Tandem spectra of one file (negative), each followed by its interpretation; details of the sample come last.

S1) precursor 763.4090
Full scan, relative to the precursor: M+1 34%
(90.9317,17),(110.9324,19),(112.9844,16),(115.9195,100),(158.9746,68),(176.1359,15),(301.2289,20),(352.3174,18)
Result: Not annotated. RT = 3.9 min Energy setting: 25.

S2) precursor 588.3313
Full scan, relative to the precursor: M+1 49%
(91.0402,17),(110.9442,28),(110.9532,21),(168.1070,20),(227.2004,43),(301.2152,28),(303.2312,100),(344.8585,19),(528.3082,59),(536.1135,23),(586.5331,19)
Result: Lipid: LPC 20:4 (C28H50NO7P, [M+HCOO]-). RT = 3.9 min Energy setting: 25.
Peaks: 528.3082 C27H47NO7P- (C2H4O2 lost); 91.0402 C3H7O3-

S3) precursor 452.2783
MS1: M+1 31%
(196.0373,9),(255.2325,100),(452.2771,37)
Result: [M-H]- of LPE 16:0, C21H44NO7P (rule-based lipid annotation). RT = 3.9 min Energy setting: 25.
Peaks: 452.2771 C21H43NO7P- (precursor); 255.2325 C16H31O2-; 196.0373 C5H11NO5P-

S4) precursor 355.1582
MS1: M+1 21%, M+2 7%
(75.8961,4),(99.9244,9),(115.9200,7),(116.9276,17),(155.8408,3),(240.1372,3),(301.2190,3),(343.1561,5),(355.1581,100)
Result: No annotation. RT = 3.9 min Energy setting: 25.

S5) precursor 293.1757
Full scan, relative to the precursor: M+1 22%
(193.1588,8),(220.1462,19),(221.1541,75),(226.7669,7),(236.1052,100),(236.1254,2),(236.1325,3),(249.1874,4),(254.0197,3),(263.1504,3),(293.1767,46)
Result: Ion C17H25O4-, likely [M-H]- of C17H26O4; structure open. RT = 4.0 min Energy setting: 25.
Structure candidates for C17H26O4 [M-H]-, most likely first: 0.36 CC(C)(C)C1=CC(O)(CCC(=O)O)C=C(C(C)(C)C)C1=O; 0.04 CCOC(=O)C1=CC(O)(C(C)(C)C)C(=O)C(C(C)(C)C)=C1; 0.04 (3,5-ditert-butyl-4-hydroxyphenyl) 3-hydroxypropanoate, CC(C)(C)c1cc(OC(=O)CCO)cc(C(C)(C)C)c1O; 0.56 not listed
Peaks: 293.1767 C17H25O4- (precursor); 236.1052 C13H16O4-•; 221.1541 C14H21O2- (C3H4O2 lost); 220.1462 C14H20O2-•; 193.1588 C13H21O-

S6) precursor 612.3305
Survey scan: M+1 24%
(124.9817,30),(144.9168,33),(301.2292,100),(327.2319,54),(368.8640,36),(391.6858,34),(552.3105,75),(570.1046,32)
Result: Lipid: LPC 22:6 (C30H50NO7P, [M+HCOO]-). RT = 4.0 min Energy setting: 25.
Peaks: 552.3105 C29H47NO7P- (C2H4O2 lost); 327.2319 C22H31O2-

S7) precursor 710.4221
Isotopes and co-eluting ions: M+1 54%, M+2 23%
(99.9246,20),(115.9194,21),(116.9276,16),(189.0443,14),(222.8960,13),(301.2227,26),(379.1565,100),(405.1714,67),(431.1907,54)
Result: Unknown. RT = 4.0 min Energy setting: 25.

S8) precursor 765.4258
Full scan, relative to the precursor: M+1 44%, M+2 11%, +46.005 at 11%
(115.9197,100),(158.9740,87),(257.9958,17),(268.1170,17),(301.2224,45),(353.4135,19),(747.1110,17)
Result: No annotation. RT = 4.0 min Energy setting: 25.

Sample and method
Species: Mus musculus
MS platform: Thermo Q Exactive Plus Orbitrap
Study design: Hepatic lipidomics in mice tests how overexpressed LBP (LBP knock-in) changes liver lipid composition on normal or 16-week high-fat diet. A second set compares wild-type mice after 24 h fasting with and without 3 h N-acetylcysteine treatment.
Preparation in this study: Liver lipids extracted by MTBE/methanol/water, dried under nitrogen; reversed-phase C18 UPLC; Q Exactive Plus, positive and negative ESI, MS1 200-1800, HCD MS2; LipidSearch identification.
Run details: treatment: 24 h fasting then N-acetylcysteine; material: liver; method: negative mode, reversed phase C18; genotype: wild type; time: 3 h NAC
Project: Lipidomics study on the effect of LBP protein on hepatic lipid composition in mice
